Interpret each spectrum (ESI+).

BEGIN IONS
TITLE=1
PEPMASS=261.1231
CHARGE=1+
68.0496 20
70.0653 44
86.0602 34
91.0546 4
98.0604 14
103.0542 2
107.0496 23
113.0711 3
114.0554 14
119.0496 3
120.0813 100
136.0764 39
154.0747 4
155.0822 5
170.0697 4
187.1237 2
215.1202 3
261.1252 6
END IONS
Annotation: C14H17N2O3+; most likely C14H16N2O3 as [M+H]+. No structure assigned. Likely class: Carboxylic acids and derivatives. Retention time: 33 s.
Fragment ions: 68.0496 C4H6N+; 70.0653 C4H8N+; 86.0602 C4H8NO+; 91.0546 C7H7+; 98.0604 C5H8NO+; 107.0496 C7H7O+; 114.0554 C5H8NO2+; 120.0813 C8H10N+; 136.0764 C8H10NO+; 261.1252 precursor
Chance of each structure for C14H16N2O3 [M+H]+: cyclo(Phe-4-Hyp), O=C1C(Cc2ccccc2)N=C(O)C2CC(O)CN12, p=30%; cyclo(tyrosyl-prolyl), O=C1NC(Cc2ccc(O)cc2)C(=O)N2CCCC12, p=27%; cyclo(-L-Phe-D-6-Hyp), O=C1C(Cc2ccccc2)N=C(O)C2(O)CCCN12, p=9%; O=C1NC(Cc2ccccc2)C(=O)N2CCC(O)C12, p=3%; none of these, p=31%

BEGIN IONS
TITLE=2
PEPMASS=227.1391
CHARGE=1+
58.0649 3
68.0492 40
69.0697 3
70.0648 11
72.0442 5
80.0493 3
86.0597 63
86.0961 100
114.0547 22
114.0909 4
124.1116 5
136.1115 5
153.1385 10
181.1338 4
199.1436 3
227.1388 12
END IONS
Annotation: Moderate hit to cyclo(L-Leu-L-4-Hyp), CC(C)CC1NC(=O)C2CC(O)CN2C1=O; C11H18N2O3 as [M+H]+. The formula is firmer than the structure. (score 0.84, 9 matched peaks). Retention time: 33 s.
Fragment ions: 68.0492 C4H6N+; 86.0597 C4H8NO+; 86.0961 C5H12N+; 114.0547 C5H8NO2+; 114.0909 C6H12NO+; 136.1115 C9H14N+ loss of C2H5NO3; 153.1385 C9H17N2+ loss of C2H2O3; 181.1338 C10H17N2O+ loss of CH2O2; 199.1436 C10H19N2O2+ loss of CO; 227.1388 precursor

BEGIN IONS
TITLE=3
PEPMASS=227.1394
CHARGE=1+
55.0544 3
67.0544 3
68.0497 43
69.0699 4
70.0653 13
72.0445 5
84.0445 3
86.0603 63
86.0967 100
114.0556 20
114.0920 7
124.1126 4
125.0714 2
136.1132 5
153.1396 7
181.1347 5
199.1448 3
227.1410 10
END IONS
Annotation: Tentative: cyclo(L-Leu-L-4-Hyp) (C11H18N2O3, [M+H]+), C(C)(C)CC1NC(=O)C2CC(O)CN2C1=O, or a close isomer. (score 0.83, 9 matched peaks). Retention time: 37 s.
Fragment ions: 68.0497 C4H6N+; 86.0603 C4H8NO+; 86.0967 C5H12N+; 114.0556 C5H8NO2+; 114.0920 C6H12NO+; 227.1410 precursor

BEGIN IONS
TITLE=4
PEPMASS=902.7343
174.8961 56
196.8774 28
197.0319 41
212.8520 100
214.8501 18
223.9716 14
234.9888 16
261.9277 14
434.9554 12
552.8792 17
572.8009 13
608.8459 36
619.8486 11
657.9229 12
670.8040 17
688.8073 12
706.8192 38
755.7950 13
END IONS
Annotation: No confident match or formula. Retention time: 47 s.

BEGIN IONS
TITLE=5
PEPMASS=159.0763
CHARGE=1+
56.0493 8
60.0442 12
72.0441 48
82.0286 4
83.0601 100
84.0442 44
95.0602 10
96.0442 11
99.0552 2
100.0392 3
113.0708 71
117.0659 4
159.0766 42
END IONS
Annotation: Formula C6H10N2O3, ion [M+H]+. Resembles 5-hydroxyectoine (CC1=NC(C(=O)O)C(O)CN1) but not peak for peak; possibly an isomer. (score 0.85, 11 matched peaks). Retention time: 48 s.
Fragment ions: 56.0493 C3H6N+; 60.0442 C2H6NO+ loss of C4H5NO2; 72.0441 C3H6NO+ loss of C3H5NO2; 83.0601 C4H7N2+ loss of C2H4O3; 84.0442 C4H6NO+ loss of C2H5NO2; 95.0602 C5H7N2+ loss of CH2O2 + H2O; 96.0442 C5H6NO+ loss of CH5NO2; 99.0552 C4H7N2O+ loss of C2H4O2; 100.0392 C4H6NO2+ loss of C2H5NO; 113.0708 C5H9N2O+ loss of CH2O2; 117.0659 C4H9N2O2+ loss of C2H2O; 159.0766 precursor

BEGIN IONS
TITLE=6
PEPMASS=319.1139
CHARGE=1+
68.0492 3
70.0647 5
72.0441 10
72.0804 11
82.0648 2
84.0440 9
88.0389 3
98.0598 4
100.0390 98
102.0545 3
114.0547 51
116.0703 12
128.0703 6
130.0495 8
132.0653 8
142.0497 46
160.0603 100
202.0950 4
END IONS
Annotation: The ion is C12H19N2O8+. Retention time: 54 s.
Fragment ions: 70.0647 C4H8N+; 72.0441 C3H6NO+; 72.0804 C4H10N+; 84.0440 C4H6NO+; 100.0390 C4H6NO2+; 114.0547 C5H8NO2+; 116.0703 C5H10NO2+; 128.0703 C6H10NO2+; 130.0495 C5H8NO3+; 132.0653 C5H10NO3+; 142.0497 C6H8NO3+; 160.0603 C6H10NO4+

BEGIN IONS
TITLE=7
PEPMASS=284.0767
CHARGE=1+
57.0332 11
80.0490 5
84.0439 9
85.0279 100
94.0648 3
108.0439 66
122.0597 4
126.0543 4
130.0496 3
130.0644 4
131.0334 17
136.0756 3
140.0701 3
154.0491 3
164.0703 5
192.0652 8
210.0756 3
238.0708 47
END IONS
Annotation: The ion is C12H14NO7+. Retention time: 55 s.
Fragment ions: 57.0332 C3H5O+; 80.0490 C5H6N+; 84.0439 C4H6NO+; 85.0279 C4H5O2+; 108.0439 C6H6NO+; 131.0334 C5H7O4+; 164.0703 C9H10NO2+; 192.0652 C10H10NO3+ loss of C2H4O4; 238.0708 C11H12NO5+ loss of CH2O2

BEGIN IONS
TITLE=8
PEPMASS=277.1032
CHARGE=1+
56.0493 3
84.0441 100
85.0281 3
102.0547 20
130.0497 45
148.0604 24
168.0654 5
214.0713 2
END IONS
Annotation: Level 2: .gamma.-Glutamyl-L-glutamic Acid | C10H16N2O7 | [M+H]+ | C(=O)(CCC(N)C(=O)O)NC(CCC(=O)O)C(=O)O. Retention time: 65 s.
Fragment ions: 56.0493 C3H6N+; 84.0441 C4H6NO+; 85.0281 C4H5O2+; 102.0547 C4H8NO2+ (*CCC(N)C(=O)O); 130.0497 C5H8NO3+ (*C(=O)CCC(N)C(=O)O); 148.0604 C5H10NO4+ (*NC(CCC(=O)O)C(=O)O); 168.0654 C8H10NO3+; 214.0713 C9H12NO5+ loss of CH5NO2

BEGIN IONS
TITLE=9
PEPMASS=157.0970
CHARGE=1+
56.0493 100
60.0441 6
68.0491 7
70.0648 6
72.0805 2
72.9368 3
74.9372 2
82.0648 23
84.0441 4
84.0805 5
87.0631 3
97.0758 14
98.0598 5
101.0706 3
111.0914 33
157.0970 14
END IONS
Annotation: C7H13N2O2+; most likely C7H12N2O2 as [M+H]+. No structure assigned. Retention time: 67 s.
Fragment ions: 56.0493 C3H6N+; 60.0441 C2H6NO+ loss of C5H7NO; 68.0491 C4H6N+ loss of C3H7NO2; 70.0648 C4H8N+ loss of C3H5NO2; 82.0648 C5H8N+ loss of C2H5NO2; 84.0805 C5H10N+ loss of C2H3NO2; 97.0758 C5H9N2+ loss of C2H4O2; 98.0598 C5H8NO+ loss of C2H5NO; 111.0914 C6H11N2+ loss of CH2O2; 157.0970 precursor

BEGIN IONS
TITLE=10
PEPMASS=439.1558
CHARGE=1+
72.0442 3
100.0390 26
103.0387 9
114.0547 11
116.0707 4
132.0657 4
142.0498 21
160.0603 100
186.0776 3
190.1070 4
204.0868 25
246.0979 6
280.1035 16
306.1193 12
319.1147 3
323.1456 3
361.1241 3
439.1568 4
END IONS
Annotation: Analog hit: EDDS | O=C(O)CC(NCCNC(CC(=O)O)C(=O)O)C(=O)O | [M+H]+ | delta +146.0579 | +C6H10O4. (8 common, 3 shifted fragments) Formula C16H26N2O12, [M+H]+. The scaffold is a hypothesis. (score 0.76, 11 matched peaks). Retention time: 68 s.
Fragment ions: 72.0442 C3H6NO+; 100.0390 C4H6NO2+; 114.0547 C5H8NO2+; 132.0657 C5H10NO3+; 142.0498 C6H8NO3+; 160.0603 C6H10NO4+; 306.1193 C15H18N2O5+•; 361.1241 C14H21N2O9+ loss of C2H6O3; 439.1568 precursor

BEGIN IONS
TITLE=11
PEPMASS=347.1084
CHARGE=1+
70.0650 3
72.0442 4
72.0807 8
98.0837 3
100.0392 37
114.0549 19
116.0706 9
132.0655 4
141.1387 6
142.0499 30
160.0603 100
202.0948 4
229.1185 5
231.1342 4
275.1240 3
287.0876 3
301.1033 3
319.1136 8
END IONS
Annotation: Tentative composition C13H19N2O9+. Retention time: 71 s.
Fragment ions: 72.0807 C4H10N+; 100.0392 C4H6NO2+; 114.0549 C5H8NO2+; 116.0706 C5H10NO2+; 142.0499 C6H8NO3+; 160.0603 C6H10NO4+; 229.1185 C10H17N2O4+; 319.1136 C12H19N2O8+ loss of CO

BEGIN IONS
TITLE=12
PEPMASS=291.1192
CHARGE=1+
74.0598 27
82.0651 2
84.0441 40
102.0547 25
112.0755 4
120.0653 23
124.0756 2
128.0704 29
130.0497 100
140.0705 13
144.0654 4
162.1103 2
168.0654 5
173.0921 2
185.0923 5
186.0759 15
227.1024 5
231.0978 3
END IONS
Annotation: C11H19N2O7+; most likely C11H18N2O7 as [M+H]+. No structure assigned. Likely class: Carboxylic acids and derivatives. Retention time: 72 s.
Fragment ions: 74.0598 C3H8NO+; 84.0441 C4H6NO+; 102.0547 C4H8NO2+; 120.0653 C4H10NO3+; 128.0704 C6H10NO2+; 130.0497 C5H8NO3+; 140.0705 C7H10NO2+; 144.0654 C6H10NO3+; 168.0654 C8H10NO3+; 185.0923 C8H13N2O3+; 186.0759 C8H12NO4+; 227.1024 C10H15N2O4+ loss of CH2O2 + H2O
Chance of each structure for C11H18N2O7 [M+H]+: CC(=O)NC(CCC(=O)NC(C(=O)O)C(C)O)C(=O)O (in silico), p=13%; none of these, p=87%

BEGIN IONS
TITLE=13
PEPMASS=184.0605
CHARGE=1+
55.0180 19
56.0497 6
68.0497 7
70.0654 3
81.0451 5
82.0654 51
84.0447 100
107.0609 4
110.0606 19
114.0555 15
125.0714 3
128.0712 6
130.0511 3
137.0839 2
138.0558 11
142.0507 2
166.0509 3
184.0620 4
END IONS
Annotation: The ion is C8H10NO4+. Retention time: 74 s.
Fragment ions: 55.0180 C3H3O+; 56.0497 C3H6N+; 68.0497 C4H6N+; 82.0654 C5H8N+; 84.0447 C4H6NO+; 110.0606 C6H8NO+ loss of C2H2O3; 114.0555 C5H8NO2+ loss of C3H2O2; 128.0712 C6H10NO2+ loss of C2O2; 184.0620 precursor

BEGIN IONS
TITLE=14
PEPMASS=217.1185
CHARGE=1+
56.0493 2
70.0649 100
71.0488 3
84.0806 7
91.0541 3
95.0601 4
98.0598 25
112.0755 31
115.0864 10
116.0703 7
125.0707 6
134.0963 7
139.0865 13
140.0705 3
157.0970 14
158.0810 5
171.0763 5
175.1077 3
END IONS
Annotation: C9H17N2O4+; most likely C9H16N2O4 as [M+H]+. No structure assigned. Likely class: Carboxylic acids and derivatives. Retention time: 74 s.
Fragment ions: 70.0649 C4H8N+; 84.0806 C5H10N+; 98.0598 C5H8NO+; 112.0755 C6H10NO+; 115.0864 C5H11N2O+; 116.0703 C5H10NO2+; 125.0707 C6H9N2O+ loss of C3H8O3; 139.0865 C7H11N2O+ loss of C2H6O3; 157.0970 C7H13N2O2+ loss of C2H4O2; 158.0810 C7H12NO3+ loss of C2H5NO; 171.0763 C7H11N2O3+ loss of C2H6O
Chance of each structure for C9H16N2O4 [M+H]+: 2,5-Bis(acetylamino)pentanoic acid, CC(=O)NCCCC(NC(C)=O)C(=O)O, p=36%; 5-amino-2-(diacetylamino)pentanoic acid, CC(=O)N(C(C)=O)C(CCCN)C(=O)O, p=3%; none of these, p=61%

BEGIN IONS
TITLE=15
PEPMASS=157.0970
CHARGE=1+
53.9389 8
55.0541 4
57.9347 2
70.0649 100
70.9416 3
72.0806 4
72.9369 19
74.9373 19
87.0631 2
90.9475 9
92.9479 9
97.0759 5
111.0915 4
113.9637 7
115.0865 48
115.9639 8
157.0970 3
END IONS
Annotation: C7H13N2O2+; most likely C7H12N2O2 as [M+H]+. No structure assigned. Retention time: 76 s.
Fragment ions: 70.0649 C4H8N+ loss of C3H5NO2; 72.0806 C4H10N+ loss of C3H3NO2; 97.0759 C5H9N2+ loss of C2H4O2; 115.0865 C5H11N2O+ loss of C2H2O; 157.0970 precursor

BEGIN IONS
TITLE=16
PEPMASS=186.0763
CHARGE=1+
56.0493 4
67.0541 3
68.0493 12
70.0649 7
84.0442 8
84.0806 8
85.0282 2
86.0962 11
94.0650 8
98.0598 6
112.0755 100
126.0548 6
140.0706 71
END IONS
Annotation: The ion is C8H12NO4+. Retention time: 78 s.
Fragment ions: 68.0493 C4H6N+; 70.0649 C4H8N+; 84.0442 C4H6NO+; 84.0806 C5H10N+; 86.0962 C5H12N+ loss of C3O4; 94.0650 C6H8N+ loss of C2H4O4; 98.0598 C5H8NO+ loss of C3H4O3; 112.0755 C6H10NO+ loss of C2H2O3; 126.0548 C6H8NO2+ loss of C2H4O2; 140.0706 C7H10NO2+ loss of CH2O2

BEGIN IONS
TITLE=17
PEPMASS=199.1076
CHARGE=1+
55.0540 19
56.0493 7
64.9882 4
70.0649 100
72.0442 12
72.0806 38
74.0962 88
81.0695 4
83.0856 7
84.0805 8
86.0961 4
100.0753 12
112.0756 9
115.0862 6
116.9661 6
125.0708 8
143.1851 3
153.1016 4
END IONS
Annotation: The ion is C9H15N2O3+. Retention time: 78 s.
Fragment ions: 55.0540 C4H7+; 56.0493 C3H6N+; 70.0649 C4H8N+; 72.0442 C3H6NO+; 72.0806 C4H10N+; 74.0962 C4H12N+; 81.0695 C6H9+; 83.0856 C6H11+; 84.0805 C5H10N+; 86.0961 C5H12N+; 100.0753 C5H10NO+ loss of C4H5NO2; 112.0756 C6H10NO+ loss of C3H5NO2; 115.0862 C5H11N2O+ loss of C4H4O2; 125.0708 C6H9N2O+ loss of C3H6O2; 153.1016 C8H13N2O+ loss of CH2O2

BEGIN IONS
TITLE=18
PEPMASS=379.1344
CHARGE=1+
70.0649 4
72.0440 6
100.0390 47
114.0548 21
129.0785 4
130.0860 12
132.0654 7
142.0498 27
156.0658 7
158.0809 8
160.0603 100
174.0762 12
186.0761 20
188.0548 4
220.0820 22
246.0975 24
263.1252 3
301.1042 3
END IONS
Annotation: C14H23N2O10+; most likely C14H22N2O10 as [M+H]+. No structure assigned. Likely class: Carboxylic acids and derivatives. Retention time: 79 s.
Fragment ions: 72.0440 C3H6NO+; 100.0390 C4H6NO2+; 114.0548 C5H8NO2+; 130.0860 C6H12NO2+; 132.0654 C5H10NO3+; 142.0498 C6H8NO3+; 156.0658 C7H10NO3+; 158.0809 C7H12NO3+; 160.0603 C6H10NO4+; 174.0762 C7H12NO4+; 186.0761 C8H12NO4+; 220.0820 C8H14NO6+; 246.0975 C10H16NO6+

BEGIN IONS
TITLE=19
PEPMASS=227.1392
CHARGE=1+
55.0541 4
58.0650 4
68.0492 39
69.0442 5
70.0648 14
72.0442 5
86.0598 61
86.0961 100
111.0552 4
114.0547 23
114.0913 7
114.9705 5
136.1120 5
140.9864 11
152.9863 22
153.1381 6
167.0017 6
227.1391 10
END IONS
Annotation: Level 3: C11H18N2O3 | [M+H]+ | cyclo(L-Leu-L-4-Hyp) or isomer | CC(C)CC1NC(=O)C2CC(O)CN2C1=O. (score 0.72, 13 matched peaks). Retention time: 83 s.
Fragment ions: 58.0650 C3H8N+; 68.0492 C4H6N+; 70.0648 C4H8N+; 72.0442 C3H6NO+; 86.0598 C4H8NO+; 86.0961 C5H12N+; 114.0547 C5H8NO2+; 114.0913 C6H12NO+; 136.1120 C9H14N+ loss of C2H5NO3; 153.1381 C9H17N2+ loss of C2H2O3; 227.1391 precursor

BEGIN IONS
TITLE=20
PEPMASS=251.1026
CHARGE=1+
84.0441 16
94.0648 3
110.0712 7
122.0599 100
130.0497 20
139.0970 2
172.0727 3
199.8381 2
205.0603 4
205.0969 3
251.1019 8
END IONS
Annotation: The ion is C12H15N2O4+. Likely class: Carboxylic acids and derivatives. Retention time: 83 s.
Fragment ions: 84.0441 C4H6NO+; 122.0599 C7H8NO+; 130.0497 C5H8NO3+; 205.0603 C10H9N2O3+ loss of C2H6O; 251.1019 precursor

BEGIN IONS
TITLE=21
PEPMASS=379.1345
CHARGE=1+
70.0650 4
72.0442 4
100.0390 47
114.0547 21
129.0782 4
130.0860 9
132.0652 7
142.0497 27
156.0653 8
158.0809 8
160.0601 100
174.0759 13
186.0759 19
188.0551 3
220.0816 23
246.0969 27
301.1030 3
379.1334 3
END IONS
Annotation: C14H23N2O10+; most likely C14H22N2O10 as [M+H]+. No structure assigned. Retention time: 83 s.
Fragment ions: 70.0650 C4H8N+; 100.0390 C4H6NO2+; 114.0547 C5H8NO2+; 130.0860 C6H12NO2+; 132.0652 C5H10NO3+; 142.0497 C6H8NO3+; 156.0653 C7H10NO3+; 158.0809 C7H12NO3+; 160.0601 C6H10NO4+; 174.0759 C7H12NO4+; 186.0759 C8H12NO4+; 220.0816 C8H14NO6+; 246.0969 C10H16NO6+; 379.1334 precursor

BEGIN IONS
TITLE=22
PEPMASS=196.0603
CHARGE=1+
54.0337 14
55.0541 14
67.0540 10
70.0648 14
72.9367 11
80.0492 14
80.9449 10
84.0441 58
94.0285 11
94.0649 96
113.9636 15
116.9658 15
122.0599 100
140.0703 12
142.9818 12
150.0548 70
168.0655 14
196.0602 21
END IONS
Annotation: The ion is C9H10NO4+. Retention time: 84 s.
Fragment ions: 54.0337 C3H4N+; 55.0541 C4H7+; 67.0540 C5H7+; 80.0492 C5H6N+; 84.0441 C4H6NO+; 94.0285 C5H4NO+; 94.0649 C6H8N+; 122.0599 C7H8NO+ loss of C2H2O3; 140.0703 C7H10NO2+ loss of C2O2; 150.0548 C8H8NO2+ loss of CH2O2; 168.0655 C8H10NO3+ loss of CO; 196.0602 precursor

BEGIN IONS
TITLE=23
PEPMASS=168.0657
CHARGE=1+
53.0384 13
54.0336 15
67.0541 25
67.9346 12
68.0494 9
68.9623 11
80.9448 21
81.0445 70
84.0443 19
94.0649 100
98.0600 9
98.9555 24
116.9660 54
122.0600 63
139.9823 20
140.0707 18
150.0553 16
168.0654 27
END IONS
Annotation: The ion is C8H10NO3+. Retention time: 87 s.
Fragment ions: 53.0384 C4H5+; 54.0336 C3H4N+; 67.0541 C5H7+; 68.0494 C4H6N+; 84.0443 C4H6NO+ loss of C4H4O2; 94.0649 C6H8N+ loss of C2H2O3; 98.0600 C5H8NO+ loss of C3H2O2; 122.0600 C7H8NO+ loss of CH2O2; 140.0707 C7H10NO2+ loss of CO; 150.0553 C8H8NO2+ loss of H2O; 168.0654 precursor

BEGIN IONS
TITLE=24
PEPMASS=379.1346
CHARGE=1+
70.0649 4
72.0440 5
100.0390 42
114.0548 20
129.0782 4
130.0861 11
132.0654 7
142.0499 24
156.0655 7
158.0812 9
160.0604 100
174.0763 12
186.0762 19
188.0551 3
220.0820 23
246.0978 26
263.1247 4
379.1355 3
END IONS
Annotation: C14H23N2O10+; most likely C14H22N2O10 as [M+H]+. No structure assigned. Likely class: Carboxylic acids and derivatives. Retention time: 87 s.
Fragment ions: 72.0440 C3H6NO+; 100.0390 C4H6NO2+; 114.0548 C5H8NO2+; 130.0861 C6H12NO2+; 132.0654 C5H10NO3+; 142.0499 C6H8NO3+; 156.0655 C7H10NO3+; 158.0812 C7H12NO3+; 160.0604 C6H10NO4+; 174.0763 C7H12NO4+; 186.0762 C8H12NO4+; 220.0820 C8H14NO6+; 379.1355 precursor

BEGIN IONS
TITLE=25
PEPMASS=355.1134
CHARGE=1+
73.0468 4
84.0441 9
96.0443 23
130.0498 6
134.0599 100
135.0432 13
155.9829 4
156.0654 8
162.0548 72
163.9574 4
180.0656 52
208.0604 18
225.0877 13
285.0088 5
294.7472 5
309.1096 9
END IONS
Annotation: Tentative composition C15H19N2O8+. Retention time: 87 s.
Fragment ions: 84.0441 C4H6NO+; 96.0443 C5H6NO+; 130.0498 C5H8NO3+; 134.0599 C8H8NO+; 135.0432 C8H7O2+; 156.0654 C7H10NO3+; 162.0548 C9H8NO2+; 180.0656 C9H10NO3+; 208.0604 C10H10NO4+

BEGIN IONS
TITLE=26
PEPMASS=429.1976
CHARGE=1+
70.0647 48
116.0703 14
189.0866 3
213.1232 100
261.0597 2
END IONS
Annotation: C18H29N4O8+; most likely C18H28N4O8 as [M+H]+. No structure assigned. Likely class: Polypeptides. Retention time: 92 s.
Fragment ions: 70.0647 C4H8N+; 116.0703 C5H10NO2+; 213.1232 C10H17N2O3+
Chance of each structure for C18H28N4O8 [M+H]+: CC(O)C(N)C(=O)NC(CC(=O)O)C(=O)N1CCCC1C(=O)N1CCCC1C(=O)O (in silico), p=15%; CC(O)C(NC(=O)C(N)CC(=O)O)C(=O)N1CCCC1C(=O)N1CCCC1C(=O)O (in silico), p=4%; none of these, p=81%

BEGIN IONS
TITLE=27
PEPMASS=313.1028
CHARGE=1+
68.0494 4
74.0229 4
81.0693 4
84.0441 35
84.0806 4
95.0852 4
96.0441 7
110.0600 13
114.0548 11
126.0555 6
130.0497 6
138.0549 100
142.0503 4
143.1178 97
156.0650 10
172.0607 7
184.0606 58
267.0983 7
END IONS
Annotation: The ion is C13H17N2O7+. Retention time: 92 s.
Fragment ions: 81.0693 C6H9+; 84.0441 C4H6NO+; 96.0441 C5H6NO+; 110.0600 C6H8NO+; 114.0548 C5H8NO2+; 126.0555 C6H8NO2+; 130.0497 C5H8NO3+; 138.0549 C7H8NO2+; 142.0503 C6H8NO3+; 156.0650 C7H10NO3+; 172.0607 C7H10NO4+; 184.0606 C8H10NO4+

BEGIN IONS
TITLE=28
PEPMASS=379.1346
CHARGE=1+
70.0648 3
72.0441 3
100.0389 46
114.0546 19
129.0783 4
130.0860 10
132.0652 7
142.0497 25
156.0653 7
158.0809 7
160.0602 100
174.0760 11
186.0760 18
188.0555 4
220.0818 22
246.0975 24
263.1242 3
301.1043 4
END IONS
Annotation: C14H23N2O10+; most likely C14H22N2O10 as [M+H]+. No structure assigned. Retention time: 93 s.
Fragment ions: 100.0389 C4H6NO2+; 114.0546 C5H8NO2+; 130.0860 C6H12NO2+; 132.0652 C5H10NO3+; 142.0497 C6H8NO3+; 156.0653 C7H10NO3+; 158.0809 C7H12NO3+; 160.0602 C6H10NO4+; 174.0760 C7H12NO4+; 186.0760 C8H12NO4+; 188.0555 C7H10NO5+; 220.0818 C8H14NO6+; 246.0975 C10H16NO6+

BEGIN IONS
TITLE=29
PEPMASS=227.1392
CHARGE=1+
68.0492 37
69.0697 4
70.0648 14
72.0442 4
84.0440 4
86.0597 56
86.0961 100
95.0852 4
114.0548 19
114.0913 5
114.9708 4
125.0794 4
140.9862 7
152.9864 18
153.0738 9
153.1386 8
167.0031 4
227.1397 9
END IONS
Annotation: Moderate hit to cyclo(L-Leu-L-4-Hyp), C1C(O)CN2C(=O)C(CC(C)C)NC(=O)C12; C11H18N2O3 as [M+H]+. The formula is firmer than the structure. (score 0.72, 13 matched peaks). Retention time: 93 s.
Fragment ions: 68.0492 C4H6N+; 69.0697 C5H9+; 70.0648 C4H8N+; 72.0442 C3H6NO+; 86.0597 C4H8NO+; 86.0961 C5H12N+; 114.0548 C5H8NO2+; 114.0913 C6H12NO+; 153.1386 C9H17N2+ loss of C2H2O3; 227.1397 precursor

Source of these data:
Organism: Amycolatopsis japonicum
Acquired on: Orbitrap ID-X
Preparation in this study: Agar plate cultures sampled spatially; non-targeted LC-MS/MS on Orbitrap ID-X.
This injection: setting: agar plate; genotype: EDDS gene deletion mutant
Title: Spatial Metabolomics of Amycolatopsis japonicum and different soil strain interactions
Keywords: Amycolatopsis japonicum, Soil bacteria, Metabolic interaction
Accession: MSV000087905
